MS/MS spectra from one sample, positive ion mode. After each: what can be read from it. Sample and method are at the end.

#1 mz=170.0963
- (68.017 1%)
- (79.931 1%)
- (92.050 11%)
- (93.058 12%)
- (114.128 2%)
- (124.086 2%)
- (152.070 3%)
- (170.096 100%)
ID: Composition C12H12N+; not identified further. Class: Benzene and substituted derivatives. Confidence 1.00. It comes off at 6.4 min.
Assigned peaks: 170.096 = precursor; 93.058 = C6H7N+•; 92.050 = C6H6N+ loss of C6H6

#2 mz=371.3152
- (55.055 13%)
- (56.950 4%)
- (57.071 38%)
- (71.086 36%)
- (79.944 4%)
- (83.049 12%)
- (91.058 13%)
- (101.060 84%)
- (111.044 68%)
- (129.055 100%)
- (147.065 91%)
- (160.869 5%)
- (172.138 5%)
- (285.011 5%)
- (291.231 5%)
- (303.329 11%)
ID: Neutral formula C22H42O4 ([M+H]+); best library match Di(2-ethylhexyl) adipate, SMILES CCCCC(CC)COC(=O)CCCCC(=O)OCC(CC)CCCC. Regioisomers cannot be ruled out by MS2. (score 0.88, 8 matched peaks). It comes off at 6.5 min.
Assigned peaks: 147.065 = C6H11O4+; 129.055 = C6H9O3+; 111.044 = C6H7O2+; 101.060 = C5H9O2+; 83.049 = C5H7O+; 71.086 = C5H11+; 57.071 = C4H9+ (piece *CCCC); 55.055 = C4H7+

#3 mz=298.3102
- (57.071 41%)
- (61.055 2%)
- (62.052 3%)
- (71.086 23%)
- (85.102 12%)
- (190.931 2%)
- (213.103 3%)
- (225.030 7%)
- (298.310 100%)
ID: Composition C19H40NO+; not identified further. Confidence 1.00. It comes off at 6.5 min.
Assigned peaks: 298.310 = precursor; 85.102 = C6H13+; 71.086 = C5H11+; 57.071 = C4H9+

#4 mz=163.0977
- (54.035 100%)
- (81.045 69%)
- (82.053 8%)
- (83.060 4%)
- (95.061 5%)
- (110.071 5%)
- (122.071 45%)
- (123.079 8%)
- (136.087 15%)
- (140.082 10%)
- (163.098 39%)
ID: Composition C8H11N4+; not identified further. Confidence 1.00. It comes off at 6.9 min.
Assigned peaks: 163.098 = precursor; 136.087 = C7H10N3+ loss of HCN; 122.071 = C6H8N3+ loss of C2H3N; 110.071 = C5H8N3+ loss of C3H3N; 95.061 = C5H7N2+ loss of C3H4N2; 81.045 = C4H5N2+ loss of C4H6N2; 54.035 = C3H4N+ loss of C5H7N3

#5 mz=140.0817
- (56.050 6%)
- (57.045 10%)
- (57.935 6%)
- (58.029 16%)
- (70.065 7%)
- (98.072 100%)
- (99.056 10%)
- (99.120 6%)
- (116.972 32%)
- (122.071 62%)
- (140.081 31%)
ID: Likely formula C6H9N3O ([M+H]+, ion C6H10N3O+). Confidence 0.98. It comes off at 6.9 min.
Assigned peaks: 140.081 = precursor; 122.071 = C6H8N3+ loss of H2O; 99.056 = C4H7N2O+ loss of C2H3N; 98.072 = C4H8N3+ loss of C2H2O; 70.065 = C4H8N+ loss of C2H2N2O; 58.029 = C2H4NO+ loss of C4H6N2; 57.045 = C2H5N2+ loss of C4H5NO; 56.050 = C3H6N+ loss of C3H4N2O

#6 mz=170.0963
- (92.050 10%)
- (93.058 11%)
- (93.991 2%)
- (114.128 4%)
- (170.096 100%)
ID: Composition C12H12N+; not identified further. Confidence 1.00. It comes off at 6.9 min.
Assigned peaks: 170.096 = precursor; 93.058 = C6H7N+•; 92.050 = C6H6N+ loss of C6H6

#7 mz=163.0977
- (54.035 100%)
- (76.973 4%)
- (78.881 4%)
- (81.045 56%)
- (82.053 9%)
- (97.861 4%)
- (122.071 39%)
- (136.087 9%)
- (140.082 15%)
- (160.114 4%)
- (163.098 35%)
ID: Composition C8H11N4+; not identified further. Confidence 1.00. It comes off at 7.4 min.
Assigned peaks: 163.098 = precursor; 136.087 = C7H10N3+ loss of HCN; 122.071 = C6H8N3+ loss of C2H3N; 81.045 = C4H5N2+ loss of C4H6N2; 54.035 = C3H4N+ loss of C5H7N3

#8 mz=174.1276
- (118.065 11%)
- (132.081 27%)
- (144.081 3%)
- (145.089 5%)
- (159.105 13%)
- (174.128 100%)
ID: Level 2: 2,2,4-Trimethyl-1,2-dihydroquinoline | C12H15N | [M+H]+ | CC1=CC(C)(C)Nc2ccccc21. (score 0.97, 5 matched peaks). It comes off at 7.8 min.
Assigned peaks: 174.128 = precursor; 159.105 = C11H13N+•; 145.089 = C10H11N+•; 144.081 = C10H10N+ loss of C2H6; 132.081 = C9H10N+ loss of C3H6; 118.065 = C8H8N+ loss of C4H8

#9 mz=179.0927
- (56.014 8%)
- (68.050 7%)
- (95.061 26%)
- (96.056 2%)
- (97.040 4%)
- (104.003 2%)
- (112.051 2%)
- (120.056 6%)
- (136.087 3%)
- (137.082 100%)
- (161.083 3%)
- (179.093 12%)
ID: Composition C8H11N4O+; not identified further. Confidence 1.00. It comes off at 8.1 min.
Assigned peaks: 179.093 = precursor; 137.082 = C6H9N4+ loss of C2H2O; 120.056 = C6H6N3+ loss of C2H5NO; 95.061 = C5H7N2+ loss of C3H4N2O; 68.050 = C4H6N+ loss of C4H5N3O; 56.014 = C2H2NO+ loss of C6H9N3

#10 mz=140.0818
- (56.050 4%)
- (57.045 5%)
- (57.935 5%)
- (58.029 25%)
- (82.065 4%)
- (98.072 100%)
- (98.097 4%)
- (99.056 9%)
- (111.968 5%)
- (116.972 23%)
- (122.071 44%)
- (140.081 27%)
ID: Likely formula C6H9N3O ([M+H]+, ion C6H10N3O+). Confidence 0.97. It comes off at 8.1 min.
Ranked candidates for C6H9N3O [M+H]+: 0.07 N-(1-methylpyrazol-4-yl)acetamide, CC(=O)Nc1cnn(C)c1; 0.06 N-(2-methyl-1H-imidazol-5-yl)acetamide, CC(=O)Nc1cnc(C)[nH]1; 0.87 none of these
Assigned peaks: 140.081 = precursor; 122.071 = C6H8N3+ loss of H2O; 99.056 = C4H7N2O+ loss of C2H3N; 98.072 = C4H8N3+ loss of C2H2O; 58.029 = C2H4NO+ loss of C4H6N2; 57.045 = C2H5N2+ loss of C4H5NO; 56.050 = C3H6N+ loss of C3H4N2O

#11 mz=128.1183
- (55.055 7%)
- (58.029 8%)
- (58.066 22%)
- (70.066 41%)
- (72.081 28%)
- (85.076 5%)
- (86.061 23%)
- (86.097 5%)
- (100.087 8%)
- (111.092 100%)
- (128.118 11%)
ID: Likely formula C6H13N3 ([M+H]+, ion C6H14N3+). Confidence 0.93. It comes off at 8.1 min.
Assigned peaks: 128.118 = precursor; 111.092 = C6H11N2+ loss of NH3; 100.087 = C4H10N3+ loss of C2H4; 86.097 = C5H12N+ loss of CH2N2; 85.076 = C4H9N2+ loss of C2H5N; 72.081 = C4H10N+ loss of C2H4N2; 70.066 = C4H8N+ loss of C2H6N2; 58.066 = C3H8N+ loss of C3H6N2; 55.055 = C4H7+ loss of C2H7N3

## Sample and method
Organisms in the study include: Botrytis cinerea, Bacillus subtilis
MS platform: Q Exactive HF
This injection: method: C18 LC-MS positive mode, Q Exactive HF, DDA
Study: Botrytis-Bacillus - Interaction
